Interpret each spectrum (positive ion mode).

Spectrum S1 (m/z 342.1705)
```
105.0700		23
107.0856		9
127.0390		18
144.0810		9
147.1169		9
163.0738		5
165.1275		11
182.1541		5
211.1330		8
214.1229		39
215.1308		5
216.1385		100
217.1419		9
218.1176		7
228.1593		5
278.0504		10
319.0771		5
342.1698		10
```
Composition C20H24NO4+; not identified further. (p = 0.99). It comes off at 253 s.
Peaks: 342.1698 C20H24NO4+ (precursor) | 218.1176 C13H16NO2+ | 216.1385 C14H18NO+ | 214.1229 C14H16NO+ | 211.1330 C12H19O3+ | 165.1275 C11H17O+ | 147.1169 C11H15+ | 144.0810 C10H10N+ | 127.0390 C6H7O3+ | 107.0856 C8H11+ | 105.0700 C8H9+

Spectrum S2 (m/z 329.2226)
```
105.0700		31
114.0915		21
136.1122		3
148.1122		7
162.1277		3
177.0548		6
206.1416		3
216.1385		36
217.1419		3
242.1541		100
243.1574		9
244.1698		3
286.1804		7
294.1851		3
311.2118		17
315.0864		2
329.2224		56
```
Ion formula probably C20H29N2O2+. (p = 0.88). It comes off at 245 s.
Peaks: 329.2224 C20H29N2O2+ (precursor) | 311.2118 C20H27N2O+ | 286.1804 C18H24NO2+ | 242.1541 C16H20NO+ | 216.1385 C14H18NO+ | 148.1122 C10H14N+ | 114.0915 C6H12NO+ | 105.0700 C8H9+

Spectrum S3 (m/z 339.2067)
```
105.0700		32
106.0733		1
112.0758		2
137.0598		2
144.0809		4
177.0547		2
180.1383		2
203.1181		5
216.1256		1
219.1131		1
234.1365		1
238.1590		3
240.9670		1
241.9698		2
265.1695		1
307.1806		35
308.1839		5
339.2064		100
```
C21H27N2O2+; most likely C21H26N2O2 as [M+H]+. No structure assigned. (p = 0.96). It comes off at 254 s.
Peaks: 339.2064 C21H27N2O2+ (precursor) | 307.1806 C20H23N2O+ | 238.1590 C17H20N+ | 203.1181 C12H15N2O+ | 180.1383 C11H18NO+ | 144.0809 C10H10N+ | 137.0598 C8H9O2+ | 112.0758 C6H10NO+ | 105.0700 C8H9+

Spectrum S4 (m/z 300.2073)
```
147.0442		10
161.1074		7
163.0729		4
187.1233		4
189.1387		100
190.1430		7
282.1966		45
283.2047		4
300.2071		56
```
Ion formula probably C18H26N3O+. (p = 0.81). It comes off at 246 s.
Peaks: 300.2071 C18H26N3O+ (precursor) | 282.1966 C18H24N3+ | 189.1387 C12H17N2+ | 161.1074 C10H13N2+

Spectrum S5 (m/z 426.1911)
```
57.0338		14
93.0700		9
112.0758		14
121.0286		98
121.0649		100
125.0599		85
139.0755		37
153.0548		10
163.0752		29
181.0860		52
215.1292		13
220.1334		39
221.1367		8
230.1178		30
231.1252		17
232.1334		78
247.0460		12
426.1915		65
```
C24H28NO6+; most likely C24H27NO6 as [M+H]+. No structure assigned. (p = 0.85). It comes off at 246 s.
Peaks: 426.1915 C24H28NO6+ (precursor) | 232.1334 C14H18NO2+ | 231.1252 C14H17NO2+• | 230.1178 C14H16NO2+ | 220.1334 C13H18NO2+ | 181.0860 C10H13O3+ | 163.0752 C10H11O2+ | 153.0548 C8H9O3+ | 139.0755 C8H11O2+ | 125.0599 C7H9O2+ | 121.0649 C8H9O+ | 121.0286 C7H5O2+ | 112.0758 C6H10NO+ | 93.0700 C7H9+ | 57.0338 C3H5O+

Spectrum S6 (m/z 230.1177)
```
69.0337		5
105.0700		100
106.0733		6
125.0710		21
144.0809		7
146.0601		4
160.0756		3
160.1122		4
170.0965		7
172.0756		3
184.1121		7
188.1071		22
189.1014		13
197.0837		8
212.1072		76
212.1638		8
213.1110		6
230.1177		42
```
C14H16NO2+; most likely C14H15NO2 as [M+H]+. No structure assigned. (p = 0.84). It comes off at 252 s.
Peaks: 230.1177 C14H16NO2+ (precursor) | 212.1072 C14H14NO+ | 188.1071 C12H14NO+ | 184.1121 C13H14N+ | 170.0965 C12H12N+ | 160.1122 C11H14N+ | 144.0809 C10H10N+ | 105.0700 C8H9+ | 69.0337 C4H5O+

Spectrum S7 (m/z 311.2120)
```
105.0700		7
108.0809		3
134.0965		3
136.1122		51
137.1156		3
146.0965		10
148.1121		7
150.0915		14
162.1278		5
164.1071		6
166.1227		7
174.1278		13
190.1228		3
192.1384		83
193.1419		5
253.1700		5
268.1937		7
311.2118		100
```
Composition C20H27N2O+; not identified further. (p = 0.92). It comes off at 240 s.
Peaks: 311.2118 C20H27N2O+ (precursor) | 253.1700 C17H21N2+ | 192.1384 C12H18NO+ | 174.1278 C12H16N+ | 166.1227 C10H16NO+ | 164.1071 C10H14NO+ | 162.1278 C11H16N+ | 150.0915 C9H12NO+ | 148.1121 C10H14N+ | 146.0965 C10H12N+ | 136.1122 C9H14N+ | 134.0965 C9H12N+ | 105.0700 C8H9+

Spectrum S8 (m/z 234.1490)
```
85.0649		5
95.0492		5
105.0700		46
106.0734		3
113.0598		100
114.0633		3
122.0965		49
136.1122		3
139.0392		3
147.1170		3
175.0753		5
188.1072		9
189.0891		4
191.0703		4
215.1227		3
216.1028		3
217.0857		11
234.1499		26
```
Composition C14H20NO2+; not identified further. (p = 1.00). It comes off at 246 s.
Peaks: 234.1499 C14H20NO2+ (precursor) | 188.1072 C12H14NO+ | 175.0753 C11H11O2+ | 122.0965 C8H12N+ | 113.0598 C6H9O2+ | 105.0700 C8H9+ | 95.0492 C6H7O+ | 85.0649 C5H9O+

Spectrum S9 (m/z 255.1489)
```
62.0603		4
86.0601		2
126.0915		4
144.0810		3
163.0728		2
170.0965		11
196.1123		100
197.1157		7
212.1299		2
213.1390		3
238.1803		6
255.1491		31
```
C16H19N2O+; most likely C16H18N2O as [M+H]+. No structure assigned. (p = 0.92). It comes off at 248 s.
Peaks: 255.1491 C16H19N2O+ (precursor) | 196.1123 C14H14N+ | 170.0965 C12H12N+ | 126.0915 C7H12NO+ | 62.0603 C2H8NO+

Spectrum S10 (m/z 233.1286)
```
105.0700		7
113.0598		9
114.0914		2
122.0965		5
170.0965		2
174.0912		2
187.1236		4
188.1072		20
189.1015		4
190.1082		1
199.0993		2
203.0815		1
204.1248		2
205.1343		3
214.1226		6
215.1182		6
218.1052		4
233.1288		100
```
C13H17N2O2+; most likely C13H16N2O2 as [M+H]+. No structure assigned. (p = 0.81). It comes off at 249 s.
Peaks: 233.1288 C13H17N2O2+ (precursor) | 218.1052 C12H14N2O2+• | 215.1182 C13H15N2O+ | 205.1343 C12H17N2O+ | 203.0815 C11H11N2O2+ | 189.1015 C11H13N2O+ | 188.1072 C12H14NO+ | 187.1236 C12H15N2+ | 174.0912 C11H12NO+ | 170.0965 C12H12N+ | 122.0965 C8H12N+ | 114.0914 C6H12NO+ | 113.0598 C6H9O2+ | 105.0700 C8H9+

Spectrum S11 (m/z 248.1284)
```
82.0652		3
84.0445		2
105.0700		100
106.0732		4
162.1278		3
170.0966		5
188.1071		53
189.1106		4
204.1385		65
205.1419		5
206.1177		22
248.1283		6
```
C14H18NO3+; most likely C14H17NO3 as [M+H]+. No structure assigned. Class: Benzene and substituted derivatives. (p = 0.90). It comes off at 245 s.
Peaks: 248.1283 C14H18NO3+ (precursor) | 206.1177 C12H16NO2+ | 204.1385 C13H18NO+ | 188.1071 C12H14NO+ | 170.0966 C12H12N+ | 105.0700 C8H9+

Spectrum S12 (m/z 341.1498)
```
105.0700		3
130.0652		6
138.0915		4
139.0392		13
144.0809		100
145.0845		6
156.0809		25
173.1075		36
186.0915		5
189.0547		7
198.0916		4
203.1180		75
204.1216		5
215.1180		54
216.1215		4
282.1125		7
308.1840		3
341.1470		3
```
C19H21N2O4+; most likely C19H20N2O4 as [M+H]+. No structure assigned. (p = 1.00). It comes off at 244 s.
Peaks: 341.1470 C19H21N2O4+ (precursor) | 282.1125 C17H16NO3+ | 215.1180 C13H15N2O+ | 203.1180 C12H15N2O+ | 189.0547 C11H9O3+ | 186.0915 C12H12NO+ | 173.1075 C11H13N2+ | 156.0809 C11H10N+ | 144.0809 C10H10N+ | 139.0392 C7H7O3+ | 130.0652 C9H8N+

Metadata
Species: Alternaria
Instrument: Q Exactive
Preparation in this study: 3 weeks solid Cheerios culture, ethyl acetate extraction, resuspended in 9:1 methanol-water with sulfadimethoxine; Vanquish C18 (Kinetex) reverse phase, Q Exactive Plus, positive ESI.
Material: fungal culture extract
Extract: ethyl acetate
Method: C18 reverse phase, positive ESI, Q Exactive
Time: 3 weeks
Title: Chemical and Genetic Fungal Diversity
